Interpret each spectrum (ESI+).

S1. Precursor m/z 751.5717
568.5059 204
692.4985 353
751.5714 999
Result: Lipid SM 36:2;O2 (C41H81N2O6P, [M+Na]+); chains and positions are not fixed. Estimated probability 0.96. Retention 6.0 min.
Annotated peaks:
751.5714 precursor
692.4985 C38H72NNaO6P+

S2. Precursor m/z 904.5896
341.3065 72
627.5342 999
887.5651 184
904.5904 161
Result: Likely formula C47H83O13P ([M+NH4]+, ion C47H87NO13P+). Likely class: Glycerophospholipids. Estimated probability 0.99. Retention 6.0 min.
Annotated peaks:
904.5904 precursor
887.5651 C47H84O13P+
627.5342 C41H71O4+
341.3065 C21H41O3+

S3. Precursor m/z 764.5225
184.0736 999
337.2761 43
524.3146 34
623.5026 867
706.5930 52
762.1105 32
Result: Ion formula C43H75NO8P+; adduct and structure open. Likely class: Glycerophospholipids. Estimated probability 0.99. Retention 6.0 min.
Annotated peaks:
184.0736 C5H15NO4P+

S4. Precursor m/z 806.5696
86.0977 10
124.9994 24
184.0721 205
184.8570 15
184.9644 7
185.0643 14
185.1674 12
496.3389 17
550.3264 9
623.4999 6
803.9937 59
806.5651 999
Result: [M+H]+ of PC 38:6, C46H80NO8P (rule-based lipid annotation). Retention 6.0 min.
Annotated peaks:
806.5651 precursor
550.3264 C30H49NO6P+
496.3389 C24H51NO7P+
184.0721 C5H15NO4P+
124.9994 C2H6O4P+

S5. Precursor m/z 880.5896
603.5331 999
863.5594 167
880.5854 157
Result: Likely formula C45H83O13P ([M+NH4]+, ion C45H87NO13P+). Likely class: Glycerophospholipids. Estimated probability 1.00. Retention 6.0 min.
Annotated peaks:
880.5854 precursor
863.5594 C45H84O13P+
603.5331 C39H71O4+

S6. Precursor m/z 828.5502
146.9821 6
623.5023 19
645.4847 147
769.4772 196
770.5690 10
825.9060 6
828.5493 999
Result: Likely formula C46H80NO8P ([M+Na]+, ion C46H80NNaO8P+). Likely class: Glycerophospholipids. Estimated probability 0.92. Retention 6.1 min.
Annotated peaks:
828.5493 precursor
769.4772 C43H71NaO8P+

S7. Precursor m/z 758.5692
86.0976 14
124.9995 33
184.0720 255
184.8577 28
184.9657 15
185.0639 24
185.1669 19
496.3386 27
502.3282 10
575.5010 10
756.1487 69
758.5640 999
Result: Level 3: PC 34:2 | C42H80NO8P | [M+H]+. Retention 6.1 min.
Annotated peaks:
758.5640 precursor
502.3282 C26H49NO6P+
496.3386 C24H51NO7P+
184.0720 C9H12O4+•
124.9995 C2H6O4P+
86.0976 C5H12N+

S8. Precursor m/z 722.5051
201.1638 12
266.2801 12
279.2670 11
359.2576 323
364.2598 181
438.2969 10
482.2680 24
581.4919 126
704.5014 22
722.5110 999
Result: Likely formula C41H72NO7P ([M+H]+, ion C41H73NO7P+). Likely class: Glycerophospholipids. Estimated probability 0.99. Retention 6.3 min.
Annotated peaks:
722.5110 precursor
704.5014 C41H71NO6P+
482.2680 C25H41NO6P+
364.2598 C18H39NO4P+
359.2576 C23H35O3+

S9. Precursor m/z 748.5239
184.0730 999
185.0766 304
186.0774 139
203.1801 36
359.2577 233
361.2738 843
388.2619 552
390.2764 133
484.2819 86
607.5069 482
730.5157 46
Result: Ion formula C43H75NO7P+; adduct and structure open. Likely class: Glycerophospholipids. Estimated probability 0.99. Retention 6.3 min.
Annotated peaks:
730.5157 C43H73NO6P+
484.2819 C25H43NO6P+
390.2764 C20H41NO4P+
361.2738 C23H37O3+
359.2577 C23H35O3+
184.0730 C5H15NO4P+

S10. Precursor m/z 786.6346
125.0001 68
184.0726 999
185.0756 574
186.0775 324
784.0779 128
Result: Level 4: C45H89NO7P+. Retention 6.3 min.
Annotated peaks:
184.0726 C5H15NO4P+
125.0001 C2H6O4P+

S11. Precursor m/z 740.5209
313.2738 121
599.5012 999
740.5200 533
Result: Ion formula C41H75NO8P+; adduct and structure open. Estimated probability 1.00. Retention 6.3 min.
Annotated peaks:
740.5200 precursor
599.5012 C39H67O4+
313.2738 C19H37O3+

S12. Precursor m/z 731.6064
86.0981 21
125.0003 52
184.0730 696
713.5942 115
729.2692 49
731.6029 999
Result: Level 3: SM 36:1;O2 | C41H83N2O6P | [M+H]+. Retention 6.4 min.
Annotated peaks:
731.6029 precursor
713.5942 C41H82N2O5P+
184.0730 C5H15NO4P+
125.0003 C2H6O4P+

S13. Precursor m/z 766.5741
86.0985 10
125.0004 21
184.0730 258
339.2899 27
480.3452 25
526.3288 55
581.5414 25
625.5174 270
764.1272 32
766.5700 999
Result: ether phosphatidylcholine; PC O-36:5; C44H80NO7P; [M+H]+. Only the total of carbons and double bonds is known. Retention 6.4 min.
Annotated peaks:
766.5700 precursor
526.3288 C28H49NO6P+
480.3452 C24H51NO6P+
339.2899 C21H39O3+
184.0730 C5H15NO4P+
125.0004 C2H6O4P+

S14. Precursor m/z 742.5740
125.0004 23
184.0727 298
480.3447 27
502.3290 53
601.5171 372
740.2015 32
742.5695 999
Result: Lipid: PC O-34:3 (C42H80NO7P, [M+H]+). Retention 6.5 min.
Annotated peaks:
742.5695 precursor
601.5171 C39H69O4+
502.3290 C26H49NO6P+
480.3447 C24H51NO6P+
184.0727 C5H15NO4P+
125.0004 C2H6O4P+

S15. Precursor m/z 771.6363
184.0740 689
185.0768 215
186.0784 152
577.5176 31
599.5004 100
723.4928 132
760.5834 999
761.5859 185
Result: Level 3: SM 39:2;O2 | C44H87N2O6P | [M+H]+. Retention 6.6 min.
Annotated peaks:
184.0740 C5H15NO4P+

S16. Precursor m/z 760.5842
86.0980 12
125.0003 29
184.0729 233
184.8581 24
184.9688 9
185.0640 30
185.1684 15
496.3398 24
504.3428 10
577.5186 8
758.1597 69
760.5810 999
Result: phosphatidylcholine; PC 34:1; C42H82NO8P; [M+H]+. Sum composition; the individual chains are not resolved. Retention 6.6 min.
Annotated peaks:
760.5810 precursor
504.3428 C26H51NO6P+
496.3398 C24H51NO7P+
184.0729 C5H15NO4P+
125.0003 C2H6O4P+

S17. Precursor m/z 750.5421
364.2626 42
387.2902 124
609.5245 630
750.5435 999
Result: Ion formula C43H77NO7P+; adduct and structure open. Likely class: Glycerophospholipids. Estimated probability 1.00. Retention 6.6 min.
Annotated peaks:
750.5435 precursor
609.5245 C41H69O3+
387.2902 C25H39O3+

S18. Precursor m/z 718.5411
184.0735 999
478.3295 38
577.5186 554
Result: Ion formula C39H77NO8P+; adduct and structure open. Likely class: Glycerophospholipids. Estimated probability 0.99. Retention 6.8 min.
Annotated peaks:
577.5186 C37H69O4+
184.0735 C5H15NO4P+

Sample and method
Organism: Homo sapiens
Study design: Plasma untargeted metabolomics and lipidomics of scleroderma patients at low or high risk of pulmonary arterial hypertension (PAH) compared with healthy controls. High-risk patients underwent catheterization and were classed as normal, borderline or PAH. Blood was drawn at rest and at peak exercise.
Run details: clinical group: healthy control; material: plasma; method: reversed-phase LC-MS, positive mode, QTOF; treatment: rest
Dataset: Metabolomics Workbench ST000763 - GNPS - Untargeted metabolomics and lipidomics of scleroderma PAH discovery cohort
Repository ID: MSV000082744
